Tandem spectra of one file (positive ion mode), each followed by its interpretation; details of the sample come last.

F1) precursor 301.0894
81.0337[24.08] C5H5O+
83.0492[13.65] C5H7O+
97.0284[15.86] C5H5O2+
99.0443[9.63] C5H7O2+
109.0285[52.39] C6H5O2+
111.0441[24.38] C6H7O2+
113.0597[10.04] C6H9O2+
115.0391[8.78] C5H7O3+
127.0389[22.13] C6H7O3+
139.0390[18.58] C7H7O3+
183.0652[8.78] C9H11O4+
199.0583[13.54] C7H12NaO5+
204.0634[16.44]
259.1158[10.20]
260.1186[44.43]
269.0628[8.64] C10H14NaO7+ (CH4O lost)
283.0787[16.14] C11H16NaO7+ (H2O lost)
301.0885[100.00] precursor
Annotation?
Ion C11H18NaO8+, likely [M+Na]+ of C11H18O8; structure open. It comes off at 249 s.

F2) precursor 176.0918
79.0544[2.79]
81.0337[14.42] C5H5O+ (C2H9NO3 lost)
97.0648[2.05]
99.0441[40.16] C5H7O2+ (C2H7NO2 lost)
103.0390[6.56] C4H7O3+ (C3H7NO lost)
109.0285[12.43] C6H5O2+ (CH9NO2 lost)
113.0597[11.57] C6H9O2+ (CH5NO2 lost)
115.0390[4.42] C5H7O3+ (C2H7NO lost)
125.0026[2.67]
127.0390[10.89] C6H7O3+ (CH7NO lost)
141.0546[100.00] C7H9O3+ (H2O + NH3 lost)
145.0496[3.81]
159.0653[61.28] C7H11O4+ (NH3 lost)
What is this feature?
Ion C7H14NO4+, likely [M+NH4]+ of C7H10O4; structure open. It comes off at 255 s.

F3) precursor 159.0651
79.0544[12.12] C6H7+ (CH4O4 lost)
81.0337[100.00] C5H5O+ (C2H6O3 lost)
84.0446[10.24]
85.0286[5.86] C4H5O2+ (C3H6O2 lost)
85.0479[10.71]
99.0441[88.28] C5H7O2+ (C2H4O2 lost)
99.0805[5.49]
103.0390[8.60] C4H7O3+ (C3H4O lost)
109.0285[36.52] C6H5O2+ (CH6O2 lost)
113.0597[35.50] C6H9O2+ (CH2O2 lost)
115.0391[5.18] C5H7O3+ (C2H4O lost)
127.0390[47.92] C6H7O3+ (CH4O lost)
128.9507[12.08]
135.9455[7.68]
141.0546[63.13] C7H9O3+ (H2O lost)
145.0493[13.92] C6H9O4+ (CH2 lost)
146.9613[6.97]
159.0654[23.85] precursor
Which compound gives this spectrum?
Ion formula C7H11O4+; adduct and structure open. It comes off at 252 s.

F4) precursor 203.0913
83.0493[10.69] C5H7O+
85.0285[11.48] C4H5O2+
86.0964[3.08]
87.0441[5.84] C4H7O2+
101.0597[14.17] C5H9O2+
111.0440[21.74] C6H7O2+ (C3H8O3 lost)
113.0597[4.43] C6H9O2+ (C3H6O3 lost)
129.0546[39.09] C6H9O3+ (C3H6O2 lost)
132.1018[2.84]
143.0703[100.00] C7H11O3+ (C2H4O2 lost)
157.0861[3.79]
167.0703[2.70]
185.0808[41.94] C9H13O4+ (H2O lost)
203.0912[5.33] precursor
Which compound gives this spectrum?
Ion formula C9H15O5+; adduct and structure open. It comes off at 250 s.

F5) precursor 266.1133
80.0497[12.32] C5H6N+
81.0337[3.06] C5H5O+
95.0606[3.21] C5H7N2+
98.0601[5.38] C5H8NO+
108.0444[2.84] C6H6NO+
124.0394[2.25]
159.0290[2.01]
176.0828[2.87]
192.1131[5.66] C10H14N3O+ (C2H2O3 lost)
196.0717[3.27] C8H10N3O3+ (C4H6O lost)
202.0974[23.72] C11H12N3O+ (CH2O2 + H2O lost)
220.1085[65.33] C11H14N3O2+ (CH2O2 lost)
222.0882[3.33] C10H12N3O3+ (C2H4O lost)
223.0956[3.24]
236.1036[2.62] C11H14N3O3+ (CH2O lost)
238.1183[3.07] C11H16N3O3+ (CO lost)
248.1031[36.11] C12H14N3O3+ (H2O lost)
266.1136[100.00] precursor
Identity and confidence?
Ion C12H16N3O4+, likely [M+H]+ of C12H15N3O4; structure open. It comes off at 251 s.

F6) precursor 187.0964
83.0493[25.39] C5H7O+
87.0441[12.61] C4H7O2+
88.0216[7.29]
97.0285[19.81] C5H5O2+ (C4H10O2 lost)
99.0441[10.68] C5H7O2+ (C4H8O2 lost)
101.0598[3.54]
111.0441[32.96] C6H7O2+ (C3H8O2 lost)
113.0600[4.58] C6H9O2+ (C3H6O2 lost)
115.0390[100.00] C5H7O3+ (C4H8O lost)
116.9515[3.09]
127.0389[4.86] C6H7O3+ (C3H8O lost)
128.1071[2.99]
129.0546[78.17] C6H9O3+ (C3H6O lost)
134.9624[3.14]
141.0656[2.91]
145.1335[3.03]
169.0860[3.99]
187.0966[29.79] precursor
Which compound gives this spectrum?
Ion formula C9H15O4+; adduct and structure open. It comes off at 257 s.

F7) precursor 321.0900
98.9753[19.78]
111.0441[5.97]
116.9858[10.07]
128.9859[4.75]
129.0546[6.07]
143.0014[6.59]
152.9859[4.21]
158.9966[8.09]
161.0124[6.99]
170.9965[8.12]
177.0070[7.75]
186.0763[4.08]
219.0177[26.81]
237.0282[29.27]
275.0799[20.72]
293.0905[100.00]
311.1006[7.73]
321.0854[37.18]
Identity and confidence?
No confident match or formula. It comes off at 248 s.

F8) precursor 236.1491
83.0491[8.81] C5H7O+
91.0389[7.35] C3H7O3+
99.0440[5.90] C5H7O2+
101.0597[10.65] C5H9O2+
111.0441[17.26] C6H7O2+
129.0546[78.66] C6H9O3+
130.1225[8.50]
140.1068[11.53]
158.1177[40.89] C8H16NO2+ (C2H6O3 lost)
159.0653[100.00] C7H11O4+ (C3H11NO lost)
163.0628[9.01]
183.0638[4.77]
190.1229[13.44]
195.1128[27.56]
200.1285[3.25]
201.0757[24.73]
201.1121[14.98] C10H17O4+ (H2O + NH3 lost)
218.1389[22.29] C10H20NO4+ (H2O lost)
What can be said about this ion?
Ion formula C10H22NO5+; adduct and structure open. It comes off at 252 s.

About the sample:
Organism or sample type: Serratia plymuthica
Mass spectrometer: Q-Exactive
Preparation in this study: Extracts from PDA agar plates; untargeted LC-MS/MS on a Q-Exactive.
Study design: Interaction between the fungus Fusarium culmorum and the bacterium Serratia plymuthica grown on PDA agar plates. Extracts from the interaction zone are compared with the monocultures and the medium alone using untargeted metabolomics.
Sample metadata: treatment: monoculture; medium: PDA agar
Dataset: Fusarium - Serratia Interaction
MassIVE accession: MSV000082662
